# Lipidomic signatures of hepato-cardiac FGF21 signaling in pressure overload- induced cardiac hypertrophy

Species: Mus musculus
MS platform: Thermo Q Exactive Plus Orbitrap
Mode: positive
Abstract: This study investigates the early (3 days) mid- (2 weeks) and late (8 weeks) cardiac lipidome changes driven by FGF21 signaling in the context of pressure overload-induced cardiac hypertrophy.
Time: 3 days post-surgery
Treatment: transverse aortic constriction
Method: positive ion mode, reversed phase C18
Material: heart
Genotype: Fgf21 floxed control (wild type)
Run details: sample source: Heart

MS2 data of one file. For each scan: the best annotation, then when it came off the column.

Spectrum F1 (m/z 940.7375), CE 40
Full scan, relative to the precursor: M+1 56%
peak_list = [(647.503, 238, "C43H67O4+"), (643.471, 169, "C43H63O4+"), (621.488, 597, "C41H65O4+"), (595.474, 404, "C39H63O4+"), (454.344, 154, "C30H46O3+•"), (337.272, 305), (201.164, 160, "C15H21+"), (185.132, 145, "C14H17+"), (159.117, 140, "C12H15+"), (145.101, 161, "C11H13+"), (133.101, 230, "C10H13+"), (131.086, 422, "C10H11+"), (129.070, 159, "C10H9+"), (121.101, 176, "C9H13+"), (119.085, 382, "C9H11+"), (117.070, 397, "C9H9+"), (109.101, 134, "C8H13+"), (107.086, 241, "C8H11+"), (105.070, 465, "C8H9+"), (95.086, 528, "C7H11+"), (93.070, 447, "C7H9+"), (91.055, 1000, "C7H7+"), (88.113, 144), (83.086, 139, "C6H11+"), (81.070, 670, "C6H9+"), (79.055, 595, "C6H7+"), (69.071, 141, "C5H9+"), (67.055, 811, "C5H7+")]
Spectrum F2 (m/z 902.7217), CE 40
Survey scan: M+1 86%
peak_list = [(647.503, 1000, "C43H67O4+"), (605.455, 76, "C40H61O4+"), (557.458, 276, "C36H61O4+"), (337.271, 121), (221.190, 147, "C15H25O+"), (203.178, 79), (185.077, 72), (184.073, 670, "C9H12O4+•"), (133.101, 84, "C10H13+"), (125.000, 130), (123.117, 131, "C9H15+"), (121.101, 133, "C9H13+"), (119.086, 148, "C9H11+"), (117.070, 94, "C9H9+"), (111.081, 84, "C7H11O+"), (109.102, 105, "C8H13+"), (107.086, 118, "C8H11+"), (105.070, 181, "C8H9+"), (102.128, 109, "C6H16N+"), (95.086, 506, "C7H11+"), (93.070, 283, "C7H9+"), (91.055, 384, "C7H7+"), (88.113, 130, "C5H14N+"), (86.097, 136, "C5H12N+"), (81.070, 773, "C6H9+"), (79.055, 293, "C6H7+"), (69.071, 116, "C5H9+"), (67.055, 626, "C5H7+")]
Spectrum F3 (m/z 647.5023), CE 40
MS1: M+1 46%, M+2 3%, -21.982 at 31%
peak_list = [(647.503, 787, "precursor"), (263.236, 88), (161.132, 66, "C12H17+"), (147.117, 81, "C11H15+"), (145.101, 98, "C11H13+"), (143.085, 67, "C11H11+"), (135.117, 71, "C10H15+"), (133.101, 145, "C10H13+"), (131.085, 223, "C10H11+"), (129.070, 98, "C10H9+"), (123.117, 76, "C9H15+"), (121.101, 110, "C9H13+"), (119.086, 222, "C9H11+"), (117.070, 202, "C9H9+"), (109.101, 162, "C8H13+"), (107.086, 174, "C8H11+"), (105.070, 348, "C8H9+"), (95.086, 494, "C7H11+"), (93.070, 441, "C7H9+"), (91.055, 769, "C7H7+"), (83.086, 77, "C6H11+"), (81.070, 785, "C6H9+"), (79.055, 627, "C6H7+"), (69.071, 185, "C5H9+"), (67.055, 1000, "C5H7+"), (65.039, 89, "C5H5+"), (55.055, 194, "C4H7+"), (53.039, 111, "C4H5+")]
Spectrum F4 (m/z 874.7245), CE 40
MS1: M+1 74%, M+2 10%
peak_list = [(874.727, 35, "precursor"), (689.642, 10), (184.073, 1000, "C5H15NO4P+"), (125.000, 203, "C2H6O4P+"), (104.107, 20), (98.984, 44, "H4O4P+"), (86.097, 299, "C5H12N+"), (71.073, 27)]
Spectrum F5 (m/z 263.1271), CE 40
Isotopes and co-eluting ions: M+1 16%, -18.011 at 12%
peak_list = [(263.128, 1000, "precursor"), (231.101, 834, "C14H15O3+"), (203.106, 286, "C13H15O2+"), (199.075, 422, "C13H11O2+"), (171.081, 311, "C12H11O+"), (143.085, 230, "C11H11+"), (119.086, 350, "C9H11+"), (109.101, 289, "C8H13+"), (95.086, 444, "C7H11+"), (93.070, 268, "C7H9+"), (91.055, 317, "C7H7+"), (87.045, 391, "C4H7O2+"), (81.071, 471, "C6H9+"), (67.055, 559, "C5H7+"), (54.018, 275)]
Spectrum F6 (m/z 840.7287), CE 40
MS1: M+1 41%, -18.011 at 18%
peak_list = [(824.074, 156), (660.662, 186, "C48H84+•"), (655.555, 148, "C39H75O7+"), (531.085, 171), (390.717, 157), (322.098, 146), (282.277, 137), (264.267, 1000), (226.761, 138), (224.181, 126), (197.080, 447, "C10H13O4+"), (184.073, 670), (140.982, 126), (137.134, 133, "C10H17+"), (125.000, 166), (109.102, 145, "C8H13+"), (107.086, 171, "C8H11+"), (102.128, 262, "C6H16N+"), (95.086, 260, "C7H11+"), (88.113, 438, "C5H14N+"), (86.097, 262), (82.065, 264, "C5H8N+"), (81.070, 420, "C6H9+"), (74.097, 163, "C4H12N+"), (60.082, 601), (59.061, 168)]
Spectrum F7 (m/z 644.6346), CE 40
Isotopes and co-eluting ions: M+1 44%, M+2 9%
peak_list = [(644.633, 96, "precursor"), (626.621, 31), (282.278, 130, "C18H36NO+"), (280.263, 30), (278.284, 71, "C19H36N+"), (264.268, 1000, "C18H34N+"), (262.252, 252, "C18H32N+"), (252.268, 65, "C17H34N+"), (250.253, 42, "C17H32N+"), (109.101, 20), (108.081, 18), (107.086, 23), (96.081, 36), (95.086, 52, "C7H11+"), (95.073, 17), (93.070, 43, "C7H9+"), (89.060, 26), (88.113, 48, "C5H14N+"), (83.086, 22), (82.066, 236, "C5H8N+"), (81.071, 52, "C6H9+"), (79.055, 47, "C6H7+"), (70.066, 20), (69.071, 45, "C5H9+"), (67.055, 70, "C5H7+"), (57.071, 25), (56.050, 51, "C3H6N+"), (55.055, 52, "C4H7+")]
Spectrum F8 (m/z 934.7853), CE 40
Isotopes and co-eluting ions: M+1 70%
peak_list = [(630.778, 73), (623.506, 521, "C41H67O4+"), (619.101, 62), (326.968, 59), (217.947, 55), (109.102, 66, "C8H13+"), (107.086, 58, "C8H11+"), (102.128, 59), (95.086, 129, "C7H11+"), (93.071, 56, "C7H9+"), (91.055, 88, "C7H7+"), (88.113, 1000), (81.071, 65, "C6H9+"), (79.055, 75, "C6H7+"), (67.055, 101, "C5H7+"), (67.004, 58)]
Spectrum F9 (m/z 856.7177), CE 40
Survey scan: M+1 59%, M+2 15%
peak_list = [(184.073, 1000, "C5H15NO4P+"), (125.000, 176, "C2H6O4P+"), (102.870, 28), (102.128, 56, "C6H16N+"), (98.985, 51, "H4O4P+"), (95.086, 38), (88.112, 90, "C5H14N+"), (86.097, 319, "C5H12N+"), (67.971, 26), (60.082, 268, "C3H10N+")]
Spectrum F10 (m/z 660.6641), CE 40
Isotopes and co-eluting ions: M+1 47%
peak_list = [(660.664, 91, "precursor"), (292.300, 117, "C20H38N+"), (282.278, 110, "C18H36NO+"), (264.268, 1000, "C18H34N+"), (252.267, 85), (230.249, 49, "C14H32NO+"), (133.086, 201), (123.117, 47, "C9H15+"), (107.086, 44, "C8H11+"), (102.128, 80, "C6H16N+"), (96.081, 51, "C6H10N+"), (95.086, 99, "C7H11+"), (89.060, 286), (88.113, 243, "C5H14N+"), (87.045, 47, "C4H7O2+"), (82.066, 218, "C5H8N+"), (81.071, 144, "C6H9+"), (79.055, 103, "C6H7+"), (71.086, 86, "C5H11+"), (69.071, 61, "C5H9+"), (67.055, 98, "C5H7+"), (60.082, 48), (57.071, 107, "C4H9+"), (56.050, 90, "C3H6N+"), (55.055, 64, "C4H7+")]
Spectrum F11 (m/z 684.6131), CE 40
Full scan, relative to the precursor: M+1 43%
peak_list = [(608.415, 255), (551.503, 533, "C35H67O4+"), (467.410, 858, "C29H55O4+"), (439.375, 427), (411.346, 1000, "C25H47O4+"), (383.311, 266), (133.064, 214, "C9H9O+"), (121.016, 233), (109.101, 276, "C8H13+"), (102.128, 479), (95.086, 515, "C7H11+"), (88.112, 984), (81.070, 539, "C6H9+"), (80.899, 241), (79.055, 286, "C6H7+"), (71.086, 705, "C5H11+"), (67.055, 411, "C5H7+"), (60.081, 630), (57.071, 667, "C4H9+")]
Spectrum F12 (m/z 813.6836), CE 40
peak_list = [(198.084, 24), (197.080, 98), (184.073, 1000, "C5H15NO4P+"), (154.063, 13), (125.000, 196, "C2H6O4P+"), (123.117, 15), (121.101, 22), (109.101, 35), (107.086, 17), (105.070, 10), (104.107, 19), (102.128, 18), (98.984, 30), (95.086, 50, "C7H11+"), (93.070, 20), (91.055, 13), (88.112, 22), (86.097, 260, "C5H12N+"), (83.086, 13), (82.074, 11), (81.070, 64, "C6H9+"), (79.055, 20), (71.074, 35), (69.071, 18), (67.055, 21), (60.082, 54, "C3H10N+")]
Spectrum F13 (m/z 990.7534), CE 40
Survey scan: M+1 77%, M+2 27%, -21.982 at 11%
peak_list = [(671.502, 162, "C45H67O4+"), (669.486, 145, "C45H65O4+"), (645.487, 455, "C43H65O4+"), (385.274, 118, "C25H37O3+"), (201.164, 109, "C15H21+"), (199.148, 81, "C15H19+"), (173.132, 73, "C13H17+"), (159.117, 111, "C12H15+"), (157.101, 128, "C12H13+"), (147.117, 91, "C11H15+"), (145.101, 173, "C11H13+"), (143.086, 125, "C11H11+"), (133.101, 174, "C10H13+"), (131.085, 353, "C10H11+"), (129.070, 184, "C10H9+"), (121.101, 200, "C9H13+"), (119.086, 334, "C9H11+"), (117.070, 330, "C9H9+"), (115.055, 113, "C9H7+"), (109.101, 112, "C8H13+"), (107.086, 193, "C8H11+"), (105.070, 500, "C8H9+"), (95.086, 244, "C7H11+"), (93.070, 409, "C7H9+"), (91.055, 1000, "C7H7+"), (88.113, 109), (81.070, 400, "C6H9+"), (79.055, 584, "C6H7+")]
Spectrum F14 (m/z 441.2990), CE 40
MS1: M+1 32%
peak_list = [(441.298, 186, "precursor"), (423.288, 70), (409.274, 53, "C27H37O3+"), (237.111, 44, "C13H17O4+"), (231.210, 39), (231.101, 38), (211.096, 39), (197.081, 1000, "C10H13O4+"), (182.057, 58), (181.086, 74, "C10H13O3+"), (169.086, 56, "C9H13O3+"), (167.071, 42, "C9H11O3+"), (154.062, 107, "C8H10O3+•"), (151.075, 77, "C9H11O2+"), (149.133, 51, "C11H17+"), (135.117, 58, "C10H15+"), (123.117, 65, "C9H15+"), (121.101, 80, "C9H13+"), (119.086, 43, "C9H11+"), (109.101, 118, "C8H13+"), (107.086, 85, "C8H11+"), (105.070, 49, "C8H9+"), (95.086, 167, "C7H11+"), (93.070, 91, "C7H9+"), (91.055, 39), (81.070, 169, "C6H9+"), (79.055, 51, "C6H7+"), (67.055, 85, "C5H7+")]
Spectrum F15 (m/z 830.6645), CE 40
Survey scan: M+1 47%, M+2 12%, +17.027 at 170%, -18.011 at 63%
peak_list = [(689.644, 941, "C45H85O4+"), (339.292, 20), (308.294, 56, "C20H38NO+"), (265.253, 20), (185.077, 40), (184.073, 1000, "C5H15NO4P+"), (149.133, 19), (135.117, 29), (125.000, 209, "C2H6O4P+"), (123.117, 29), (121.102, 46, "C9H13+"), (109.101, 66, "C8H13+"), (107.086, 41, "C8H11+"), (104.107, 23), (98.985, 46, "H4O4P+"), (97.102, 63, "C7H13+"), (95.086, 175, "C7H11+"), (93.070, 61, "C7H9+"), (86.097, 275, "C5H12N+"), (85.102, 37), (83.086, 86, "C6H11+"), (81.071, 187, "C6H9+"), (79.055, 62, "C6H7+"), (71.086, 89, "C5H11+"), (71.074, 24), (69.071, 147, "C5H9+"), (67.055, 174, "C5H7+"), (60.082, 58, "C3H10N+")]
Spectrum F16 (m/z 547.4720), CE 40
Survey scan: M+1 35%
peak_list = [(547.471, 1000, "precursor"), (263.237, 77, "C18H31O+"), (211.206, 71, "C14H27O+"), (137.132, 34, "C10H17+"), (133.101, 44, "C10H13+"), (123.117, 96, "C9H15+"), (121.101, 52, "C9H13+"), (119.085, 34, "C9H11+"), (109.102, 183, "C8H13+"), (107.086, 74, "C8H11+"), (105.070, 44, "C8H9+"), (97.102, 68, "C7H13+"), (97.065, 31, "C6H9O+"), (95.086, 470, "C7H11+"), (93.070, 108, "C7H9+"), (91.055, 69, "C7H7+"), (88.112, 52), (85.102, 86, "C6H13+"), (83.086, 100, "C6H11+"), (81.070, 550, "C6H9+"), (79.055, 133, "C6H7+"), (71.086, 177, "C5H11+"), (69.071, 182, "C5H9+"), (67.055, 515, "C5H7+"), (59.061, 26), (57.071, 264, "C4H9+"), (55.055, 121, "C4H7+"), (53.039, 27, "C4H5+")]
Spectrum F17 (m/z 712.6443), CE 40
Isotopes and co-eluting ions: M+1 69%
peak_list = [(551.504, 189, "C35H67O4+"), (523.471, 167, "C33H63O4+"), (518.863, 181), (508.491, 160), (495.441, 433, "C31H59O4+"), (467.408, 475, "C29H55O4+"), (439.377, 1000, "C27H51O4+"), (411.348, 197, "C25H47O4+"), (398.715, 163), (216.080, 177), (138.114, 140), (109.102, 216, "C8H13+"), (95.086, 538, "C7H11+"), (90.022, 146), (88.113, 640), (85.102, 218, "C6H13+"), (84.081, 131), (81.070, 387, "C6H9+"), (79.905, 144), (71.086, 354, "C5H11+"), (67.055, 204, "C5H7+"), (60.045, 217), (57.071, 893, "C4H9+")]
Spectrum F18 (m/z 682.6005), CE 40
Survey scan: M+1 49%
peak_list = [(612.518, 51, "C36H70NO6+"), (577.518, 532, "C37H69O4+"), (486.497, 62), (424.338, 55), (409.330, 1000, "C25H45O4+"), (383.315, 751, "C23H43O4+"), (316.822, 58), (295.173, 60), (265.252, 61, "C18H33O+"), (230.287, 57), (135.117, 69, "C10H15+"), (121.101, 110, "C9H13+"), (109.102, 170, "C8H13+"), (107.086, 57, "C8H11+"), (97.101, 96, "C7H13+"), (95.086, 346, "C7H11+"), (93.070, 95, "C7H9+"), (88.113, 511), (83.086, 126, "C6H11+"), (81.071, 352, "C6H9+"), (79.055, 74, "C6H7+"), (71.086, 151, "C5H11+"), (71.050, 150, "C4H7O+"), (69.071, 206, "C5H9+"), (67.055, 298, "C5H7+"), (59.061, 105), (57.071, 278, "C4H9+"), (55.055, 168, "C4H7+")]
Spectrum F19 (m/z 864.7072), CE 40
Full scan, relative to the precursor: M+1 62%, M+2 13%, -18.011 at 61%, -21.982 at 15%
peak_list = [(647.503, 239, "C43H67O4+"), (567.439, 229), (519.440, 1000, "C33H59O4+"), (311.236, 90, "C22H31O+"), (263.237, 61, "C18H31O+"), (143.085, 83, "C11H11+"), (135.117, 78, "C10H15+"), (133.101, 71, "C10H13+"), (131.086, 149, "C10H11+"), (129.070, 71, "C10H9+"), (123.117, 93, "C9H15+"), (121.101, 118, "C9H13+"), (119.085, 127, "C9H11+"), (117.070, 110, "C9H9+"), (109.101, 249, "C8H13+"), (107.086, 131, "C8H11+"), (105.070, 188, "C8H9+"), (95.086, 471, "C7H11+"), (93.070, 282, "C7H9+"), (91.055, 393, "C7H7+"), (88.112, 132), (85.102, 63, "C6H13+"), (83.086, 100, "C6H11+"), (81.071, 608, "C6H9+"), (79.055, 298, "C6H7+"), (71.086, 112, "C5H11+"), (69.071, 154, "C5H9+"), (67.055, 590, "C5H7+")]
Spectrum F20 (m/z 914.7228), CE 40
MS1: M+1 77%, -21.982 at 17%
peak_list = [(595.471, 805, "C39H63O4+"), (569.456, 564, "C37H61O4+"), (285.243, 393, "C17H33O3+"), (201.164, 275, "C15H21+"), (171.117, 152, "C13H15+"), (159.117, 156, "C12H15+"), (145.101, 193, "C11H13+"), (143.086, 165, "C11H11+"), (135.117, 159, "C10H15+"), (133.101, 228, "C10H13+"), (131.086, 469, "C10H11+"), (129.070, 253, "C10H9+"), (128.062, 156, "C10H8+•"), (121.101, 236, "C9H13+"), (119.085, 392, "C9H11+"), (117.070, 422, "C9H9+"), (109.102, 237, "C8H13+"), (107.086, 253, "C8H11+"), (105.070, 577, "C8H9+"), (95.086, 565, "C7H11+"), (93.070, 482, "C7H9+"), (91.055, 1000, "C7H7+"), (88.113, 182), (81.070, 869, "C6H9+"), (79.055, 713, "C6H7+"), (71.086, 181, "C5H11+"), (69.071, 241, "C5H9+"), (67.055, 903, "C5H7+")]

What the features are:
F1 (940.7375): The ion is C61H98NO6+. Likely class: Glycerolipids. Retention 14.86 min.
F2 (902.7217): The ion is best explained as C58H96NO6+. Retention 15.01 min.
F3 (647.5023): The ion is C41H68NaO4+. Another ion of the same compound would help confirm this. Retention 15.03 min.
F4 (874.7245): Lipid: PC 42:0 (C50H100NO8P, [M+H]+). Retention 15.04 min.
F5 (263.1271): The ion is C15H19O4+. Retention 14.85 min.
F6 (840.7287): HexCer 18:1;O2/26:0, C50H97NO8, [M+H]+; hexosylceramide by its class-specific fragments. Retention 14.67 min.
F7 (644.6346): [M+H-H2O]+ of Cer 18:1;O2/25:1, C43H83NO3 (rule-based lipid annotation). Retention 14.40 min.
F8 (934.7853): The ion is C60H104NO6+. Retention 15.07 min.
F9 (856.7177): Level 3: PC O-42:2 | C50H98NO7P | [M+H]+. Only the total of carbons and double bonds is known. Retention 14.47 min.
F10 (660.6641): Fragments are those of a ceramide. Mass fits Cer 18:1;O2/26:0, C44H87NO3, as [M+H-H2O]+. Retention 15.13 min.
F11 (684.6131): The ion is C41H82NO6+. Retention 14.71 min.
F12 (813.6836): [M+H]+ of SM 42:2;O2, C47H93N2O6P. Retention 14.94 min.
F13 (990.7534): The ion is C65H100NO6+. Retention 14.86 min.
F14 (441.2990): Tentative composition C28H41O4+. Retention 14.81 min.
F15 (830.6645): The ion is C47H93NO8P+. Retention 14.62 min.
F16 (547.4720): The ion is C35H63O4+. Retention 14.93 min.
F17 (712.6443): The ion is C43H86NO6+. Retention 15.09 min.
F18 (682.6005): The ion is C41H80NO6+. Likely class: Glycerolipids. Retention 14.31 min.
F19 (864.7072): The ion is C55H94NO6+. Retention 14.91 min.
F20 (914.7228): The ion is C59H96NO6+. Likely class: Glycerolipids. Retention 14.92 min.
